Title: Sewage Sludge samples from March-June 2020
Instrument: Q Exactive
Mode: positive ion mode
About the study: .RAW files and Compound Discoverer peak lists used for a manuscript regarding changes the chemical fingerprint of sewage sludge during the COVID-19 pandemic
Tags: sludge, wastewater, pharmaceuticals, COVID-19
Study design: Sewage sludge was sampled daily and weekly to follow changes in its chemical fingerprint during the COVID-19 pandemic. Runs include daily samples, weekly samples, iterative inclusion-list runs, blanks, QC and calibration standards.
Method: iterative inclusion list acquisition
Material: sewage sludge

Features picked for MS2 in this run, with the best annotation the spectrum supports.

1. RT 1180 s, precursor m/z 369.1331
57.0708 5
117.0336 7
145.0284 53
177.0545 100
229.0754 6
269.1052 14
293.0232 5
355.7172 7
Ion formula C21H21O6+; adduct and structure open.
Fragment ions: 57.0708 C4H9+ | 117.0336 C8H5O+ | 145.0284 C9H5O2+ | 177.0545 C10H9O3+

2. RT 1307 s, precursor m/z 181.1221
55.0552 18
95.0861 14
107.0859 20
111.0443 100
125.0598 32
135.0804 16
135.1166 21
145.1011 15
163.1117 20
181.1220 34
Ion formula C11H17O2+; adduct and structure open.
Fragment ions: 55.0552 C4H7+ | 95.0861 C7H11+ (C4H6O2 lost) | 107.0859 C8H11+ (C3H6O2 lost) | 111.0443 C6H7O2+ (C5H10 lost) | 125.0598 C7H9O2+ (C4H8 lost) | 135.0804 C9H11O+ (C2H6O lost) | 135.1166 C10H15+ (CH2O2 lost) | 145.1011 C11H13+ (2 H2O lost) | 163.1117 C11H15O+ (H2O lost) | 181.1220 precursor

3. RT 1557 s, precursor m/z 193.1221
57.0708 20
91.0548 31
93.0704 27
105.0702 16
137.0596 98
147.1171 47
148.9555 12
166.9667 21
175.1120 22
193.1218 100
Ion formula C12H17O2+; adduct and structure open.
Fragment ions: 57.0708 C4H9+ | 91.0548 C7H7+ | 93.0704 C7H9+ | 105.0702 C8H9+ (C4H8O2 lost) | 137.0596 C8H9O2+ (C4H8 lost) | 147.1171 C11H15+ (CH2O2 lost) | 175.1120 C12H15O+ (H2O lost) | 193.1218 precursor

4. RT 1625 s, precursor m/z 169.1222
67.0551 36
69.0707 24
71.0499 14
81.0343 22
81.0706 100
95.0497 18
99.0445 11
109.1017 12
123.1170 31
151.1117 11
Ion formula C10H17O2+; adduct and structure open.
Fragment ions: 67.0551 C5H7+ | 69.0707 C5H9+ | 71.0499 C4H7O+ (C6H10O lost) | 81.0343 C5H5O+ (C5H12O lost) | 81.0706 C6H9+ (C4H8O2 lost) | 95.0497 C6H7O+ (C4H10O lost) | 99.0445 C5H7O2+ (C5H10 lost) | 109.1017 C8H13+ (C2H4O2 lost) | 123.1170 C9H15+ (CH2O2 lost) | 151.1117 C10H15O+ (H2O lost)

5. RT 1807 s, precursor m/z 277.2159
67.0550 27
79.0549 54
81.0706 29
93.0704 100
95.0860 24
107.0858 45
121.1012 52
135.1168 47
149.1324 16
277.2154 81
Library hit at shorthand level: FA 18:3;O | C18H30O3 | [M+H-H2O]+.
Fragment ions: 67.0550 C5H7+ | 79.0549 C6H7+ | 81.0706 C6H9+ | 93.0704 C7H9+ | 95.0860 C7H11+ | 107.0858 C8H11+ | 121.1012 C9H13+ | 135.1168 C10H15+ | 149.1324 C11H17+ | 277.2154 precursor

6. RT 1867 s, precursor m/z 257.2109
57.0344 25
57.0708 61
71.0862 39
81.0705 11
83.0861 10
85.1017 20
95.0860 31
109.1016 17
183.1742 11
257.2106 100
[M+H-H2O]+ of MG 12:0, C15H30O4; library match, given at the level the spectrum supports.
Fragment ions: 57.0344 C3H5O+ | 57.0708 C4H9+ | 71.0862 C5H11+ | 81.0705 C6H9+ | 83.0861 C6H11+ | 85.1017 C6H13+ | 95.0860 C7H11+ | 109.1016 C8H13+ | 183.1742 C12H23O+ (C3H6O2 lost) | 257.2106 precursor

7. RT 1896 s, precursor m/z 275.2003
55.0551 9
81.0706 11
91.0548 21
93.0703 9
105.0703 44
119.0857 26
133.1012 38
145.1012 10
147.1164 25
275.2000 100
Ion formula C18H27O2+; adduct and structure open.
Fragment ions: 55.0551 C4H7+ | 81.0706 C6H9+ | 91.0548 C7H7+ | 93.0703 C7H9+ | 105.0703 C8H9+ | 119.0857 C9H11+ | 133.1012 C10H13+ | 145.1012 C11H13+ | 147.1164 C11H15+ | 275.2000 precursor

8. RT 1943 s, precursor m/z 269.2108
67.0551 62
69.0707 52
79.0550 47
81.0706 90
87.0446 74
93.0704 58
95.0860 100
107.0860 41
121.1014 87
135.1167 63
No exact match. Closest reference: MG 16:1 ([M+H-H2O]+ 311.2581), shifted by -42.0470 (-C3H6). (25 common, 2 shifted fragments) That gives C16H29O3+. The scaffold is a hypothesis.
Fragment ions: 67.0551 C5H7+ | 69.0707 C5H9+ | 79.0550 C6H7+ | 81.0706 C6H9+ | 93.0704 C7H9+ | 95.0860 C7H11+ | 107.0860 C8H11+ | 121.1014 C9H13+ | 135.1167 C10H15+

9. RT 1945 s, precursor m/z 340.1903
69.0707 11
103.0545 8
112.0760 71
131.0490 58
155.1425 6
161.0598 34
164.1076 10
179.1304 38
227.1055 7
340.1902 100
Ion formula C21H26NO3+; adduct and structure open. Likely class: Benzodioxoles.
Fragment ions: 69.0707 C5H9+ | 103.0545 C8H7+ | 112.0760 C6H10NO+ | 131.0490 C9H7O+ | 155.1425 C10H19O+ | 161.0598 C10H9O2+ | 164.1076 C10H14NO+ | 179.1304 C11H17NO+• | 340.1902 precursor

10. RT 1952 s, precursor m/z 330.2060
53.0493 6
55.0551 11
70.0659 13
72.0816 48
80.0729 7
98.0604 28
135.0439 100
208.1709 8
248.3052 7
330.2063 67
Likely formula C20H27NO3 ([M+H]+, ion C20H28NO3+).
Ranked candidates for C20H27NO3 [M+H]+: Piperamide-C9:1, O=C(CCCCCCC=Cc1ccc2c(c1)OCO2)N1CCCC1, p=0.30 | something else, p=0.70
Fragment ions: 55.0551 C4H7+ | 70.0659 C4H8N+ | 72.0816 C4H10N+ | 98.0604 C5H8NO+ | 135.0439 C8H7O2+ | 208.1709 C13H22NO+ | 330.2063 precursor

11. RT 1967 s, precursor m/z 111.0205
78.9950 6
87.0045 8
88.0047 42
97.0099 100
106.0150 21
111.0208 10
Unassigned.

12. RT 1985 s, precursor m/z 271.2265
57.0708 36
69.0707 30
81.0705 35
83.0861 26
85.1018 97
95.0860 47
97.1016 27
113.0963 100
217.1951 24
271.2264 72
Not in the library, but it fragments like FA 18:1;O2 offset by -44.0262 = -C2H4O. 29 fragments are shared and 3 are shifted. So [M+H]+ of C16H30O3. The formula is firmer than the structure.
Fragment ions: 57.0708 C4H9+ | 69.0707 C5H9+ | 81.0705 C6H9+ | 83.0861 C6H11+ | 85.1018 C6H13+ | 95.0860 C7H11+ | 97.1016 C7H13+ | 113.0963 C7H13O+ | 217.1951 C16H25+ (3 H2O lost) | 271.2264 precursor

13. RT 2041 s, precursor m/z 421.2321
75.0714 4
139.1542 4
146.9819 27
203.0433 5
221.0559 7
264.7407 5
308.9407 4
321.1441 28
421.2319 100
Likely formula C18H39O7P ([M+Na]+, ion C18H39NaO7P+). Likely class: Organic phosphoric acids and derivatives.
Ranked candidates for C18H39O7P [M+Na]+: Tri(butoxyethyl)phosphate, CCCCOCCOP(=O)(OCCOCCCC)OCCOCCCC, p=0.17 | something else, p=0.83
Fragment ions: 146.9819 C2H5NaO4P+ | 221.0559 C6H15NaO5P+ | 321.1441 C12H27NaO6P+ | 421.2319 precursor

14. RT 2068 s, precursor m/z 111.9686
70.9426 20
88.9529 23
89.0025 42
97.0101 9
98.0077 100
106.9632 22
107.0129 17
No confident match or formula.

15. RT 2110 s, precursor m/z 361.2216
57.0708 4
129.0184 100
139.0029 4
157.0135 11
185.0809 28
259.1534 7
[M+H]+, C18H32O7, CCCCOC(=O)CC(O)(CC(=O)OCCCC)C(=O)OCCCC, Tributyl citrate [level 2].
Fragment ions: 57.0708 C4H9+ (*CCCC) | 129.0184 C5H5O4+ | 157.0135 C6H5O5+ | 185.0809 C9H13O4+

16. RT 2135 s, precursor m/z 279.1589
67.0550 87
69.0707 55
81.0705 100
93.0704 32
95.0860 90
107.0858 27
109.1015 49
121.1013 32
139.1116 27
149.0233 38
Likely formula C16H22O4 ([M+H]+, ion C16H23O4+).
Fragment ions: 67.0550 C5H7+ | 69.0707 C5H9+ | 81.0705 C6H9+ | 93.0704 C7H9+ | 95.0860 C7H11+ | 107.0858 C8H11+ | 109.1015 C8H13+ | 121.1013 C9H13+ | 139.1116 C9H15O+ | 149.0233 C8H5O3+

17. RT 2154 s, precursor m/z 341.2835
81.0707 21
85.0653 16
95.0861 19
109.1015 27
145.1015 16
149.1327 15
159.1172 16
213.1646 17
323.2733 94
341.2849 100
Ion formula C24H37O+; adduct and structure open.
Fragment ions: 81.0707 C6H9+ | 85.0653 C5H9O+ | 95.0861 C7H11+ | 109.1015 C8H13+ | 145.1015 C11H13+ | 149.1327 C11H17+ | 159.1172 C12H15+ | 213.1646 C16H21+ | 323.2733 C24H35+ (H2O lost) | 341.2849 precursor

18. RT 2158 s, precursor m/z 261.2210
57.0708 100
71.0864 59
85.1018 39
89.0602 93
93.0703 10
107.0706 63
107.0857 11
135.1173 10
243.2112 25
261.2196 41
Ion formula C18H29O+; adduct and structure open. Another ion of the same compound would help confirm this.
Fragment ions: 57.0708 C4H9+ | 71.0864 C5H11+ | 85.1018 C6H13+ | 93.0703 C7H9+ | 107.0857 C8H11+ | 135.1173 C10H15+ | 243.2112 C18H27+ (H2O lost) | 261.2196 precursor

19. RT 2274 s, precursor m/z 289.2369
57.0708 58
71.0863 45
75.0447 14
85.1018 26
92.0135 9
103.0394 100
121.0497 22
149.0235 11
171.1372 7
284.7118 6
Likely formula C16H32O4 ([M+H]+, ion C16H33O4+).
Ranked candidates for C16H32O4 [M+H]+: dodecyl 2-(2-hydroxyethoxy)acetate, CCCCCCCCCCCCOC(=O)COCCO, p=0.12 | something else, p=0.88
Fragment ions: 57.0708 C4H9+ | 71.0863 C5H11+ | 75.0447 C3H7O2+ | 85.1018 C6H13+ | 103.0394 C4H7O3+ | 121.0497 C4H9O4+

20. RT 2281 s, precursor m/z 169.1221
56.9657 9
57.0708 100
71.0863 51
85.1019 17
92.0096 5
Ion formula C10H17O2+; adduct and structure open.
Fragment ions: 57.0708 C4H9+ | 71.0863 C5H11+ (C5H6O2 lost) | 85.1019 C6H13+ (C4H4O2 lost)

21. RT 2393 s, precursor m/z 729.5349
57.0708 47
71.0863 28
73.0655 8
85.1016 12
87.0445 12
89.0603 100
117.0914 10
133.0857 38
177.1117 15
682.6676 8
Likely formula C37H76O13 ([M+H]+, ion C37H77O13+).
Ranked candidates for C37H76O13 [M+H]+: CCCCCCCCCCCCCOCCOCCOCCOCCOCCOCCOCCOCCOCCOCCOCCOCCO, p=0.30 | CC(C)CCCCCCCCCCOCCOCCOCCOCCOCCOCCOCCOCCOCCOCCOCCOCCO, p=0.04 | something else, p=0.66
Fragment ions: 57.0708 C4H9+ | 71.0863 C5H11+ | 73.0655 C4H9O+ | 85.1016 C6H13+ | 87.0445 C4H7O2+ | 89.0603 C4H9O2+ | 117.0914 C6H13O2+ | 133.0857 C6H13O3+ | 177.1117 C8H17O4+

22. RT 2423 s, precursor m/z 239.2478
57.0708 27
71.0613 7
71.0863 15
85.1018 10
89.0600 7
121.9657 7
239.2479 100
Likely formula C15H30N2 ([M+H]+, ion C15H31N2+).
Ranked candidates for C15H30N2 [M+H]+: 3-(dodecylamino)propanenitrile, CCCCCCCCCCCCNCCC#N, p=0.18 | something else, p=0.82
Fragment ions: 57.0708 C4H9+ | 71.0613 C3H7N2+ | 71.0863 C5H11+ | 85.1018 C6H13+ | 239.2479 precursor

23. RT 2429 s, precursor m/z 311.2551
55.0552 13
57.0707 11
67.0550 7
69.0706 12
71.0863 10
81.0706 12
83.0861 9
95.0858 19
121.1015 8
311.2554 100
Likely formula C17H36O3 ([M+Na]+, ion C17H36NaO3+). Another ion of the same compound would help confirm this.
Fragment ions: 55.0552 C4H7+ | 57.0707 C4H9+ | 67.0550 C5H7+ | 69.0706 C5H9+ | 71.0863 C5H11+ | 81.0706 C6H9+ | 83.0861 C6H11+ | 95.0858 C7H11+ | 121.1015 C9H13+ | 311.2554 precursor

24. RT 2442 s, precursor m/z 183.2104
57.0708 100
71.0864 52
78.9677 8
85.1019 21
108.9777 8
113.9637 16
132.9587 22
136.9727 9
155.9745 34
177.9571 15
Ion formula C13H27+; adduct and structure open.
Fragment ions: 57.0708 C4H9+ | 71.0864 C5H11+ | 85.1019 C6H13+ (C7H14 lost)

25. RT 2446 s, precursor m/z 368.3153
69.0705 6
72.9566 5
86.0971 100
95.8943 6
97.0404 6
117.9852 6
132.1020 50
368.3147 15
[M+H]+ of FA 16:1 amide of leucine, C22H41NO3.
Fragment ions: 69.0705 C5H9+ | 86.0971 C5H12N+ | 132.1020 C6H14NO2+ | 368.3147 precursor

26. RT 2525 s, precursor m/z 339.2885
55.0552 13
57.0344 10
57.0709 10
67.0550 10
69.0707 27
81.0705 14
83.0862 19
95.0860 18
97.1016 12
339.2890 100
Ion formula C21H39O3+; adduct and structure open.
Fragment ions: 55.0552 C4H7+ | 57.0344 C3H5O+ | 57.0709 C4H9+ | 67.0550 C5H7+ | 69.0707 C5H9+ | 81.0705 C6H9+ | 83.0862 C6H11+ | 95.0860 C7H11+ | 97.1016 C7H13+ | 339.2890 precursor

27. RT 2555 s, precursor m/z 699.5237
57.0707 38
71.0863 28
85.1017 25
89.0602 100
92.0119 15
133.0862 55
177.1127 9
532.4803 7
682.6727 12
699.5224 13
Likely formula C36H74O12 ([M+H]+, ion C36H75O12+). Likely class: Organooxygen compounds.
Ranked candidates for C36H74O12 [M+H]+: CCCCCCCCCCCCCCOCCOCCOCCOCCOCCOCCOCCOCCOCCOCCOCCO, p=0.53 | CCCCCCCCCCCCOCCCCOCCOCCOCCOCCOCCOCCOCCOCCOCCOCCO, p=0.04 | something else, p=0.43
Fragment ions: 57.0707 C4H9+ | 71.0863 C5H11+ | 85.1017 C6H13+ | 89.0602 C4H9O2+ | 133.0862 C6H13O3+ | 177.1127 C8H17O4+ | 699.5224 precursor

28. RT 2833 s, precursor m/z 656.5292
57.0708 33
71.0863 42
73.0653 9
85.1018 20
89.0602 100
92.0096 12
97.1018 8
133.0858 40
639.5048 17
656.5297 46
Likely formula C34H70O10 ([M+NH4]+, ion C34H74NO10+).
Ranked candidates for C34H70O10 [M+NH4]+: CCCCCCCCCCCCCCCCOCCOCCOCCOCCOCCOCCOCCOCCOCCO, p=0.51 | something else, p=0.49
Fragment ions: 57.0708 C4H9+ | 71.0863 C5H11+ | 73.0653 C4H9O+ | 85.1018 C6H13+ | 97.1018 C7H13+ | 639.5048 C34H71O10+ (NH3 lost) | 656.5297 precursor

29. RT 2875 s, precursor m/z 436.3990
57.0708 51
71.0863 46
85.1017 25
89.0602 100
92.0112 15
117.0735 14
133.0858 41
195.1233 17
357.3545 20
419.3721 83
Likely formula C24H50O5 ([M+NH4]+, ion C24H54NO5+).
Ranked candidates for C24H50O5 [M+NH4]+: 2-[2-[2-(2-hexadecoxyethoxy)ethoxy]ethoxy]ethanol, CCCCCCCCCCCCCCCCOCCOCCOCCOCCO, p=0.49 | something else, p=0.51
Fragment ions: 57.0708 C4H9+ | 71.0863 C5H11+ | 85.1017 C6H13+ | 195.1233 C8H19O5+

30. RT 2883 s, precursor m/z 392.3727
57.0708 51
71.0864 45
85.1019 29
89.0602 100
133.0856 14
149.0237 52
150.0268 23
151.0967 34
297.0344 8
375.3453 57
Likely formula C22H46O4 ([M+NH4]+, ion C22H50NO4+).
Ranked candidates for C22H46O4 [M+NH4]+: 2-[2-(2-hexadecoxyethoxy)ethoxy]ethanol, CCCCCCCCCCCCCCCCOCCOCCOCCO, p=0.52 | 2-[2-[2-(2-hexyldecoxy)ethoxy]ethoxy]ethanol, CCCCCCCCC(CCCCCC)COCCOCCOCCO, p=0.04 | CC(C)CCCCCCCCCCCCCOCCOCCOCCO (in silico), p=0.03 | something else, p=0.41
Fragment ions: 57.0708 C4H9+ | 71.0864 C5H11+ | 85.1019 C6H13+ | 151.0967 C6H15O4+

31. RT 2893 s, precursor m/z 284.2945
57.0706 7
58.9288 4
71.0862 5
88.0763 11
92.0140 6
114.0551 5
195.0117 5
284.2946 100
Likely formula C18H37NO ([M+H]+, ion C18H38NO+).
Ranked candidates for C18H37NO [M+H]+: 4-tetradecylmorpholine, CCCCCCCCCCCCCCN1CCOCC1, p=0.38 | something else, p=0.62
Fragment ions: 57.0706 C4H9+ | 71.0862 C5H11+ | 88.0763 C4H10NO+ | 284.2946 precursor

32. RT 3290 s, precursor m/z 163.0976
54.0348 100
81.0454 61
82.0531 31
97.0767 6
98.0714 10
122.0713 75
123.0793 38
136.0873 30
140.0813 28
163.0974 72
Ion formula C8H11N4+; adduct and structure open.
Fragment ions: 54.0348 C3H4N+ | 81.0454 C4H5N2+ (C4H6N2 lost) | 97.0767 C5H9N2+ (C3H2N2 lost) | 98.0714 C4H8N3+ (C4H3N lost) | 122.0713 C6H8N3+ (C2H3N lost) | 123.0793 C6H9N3+• | 136.0873 C7H10N3+ (HCN lost) | 163.0974 precursor
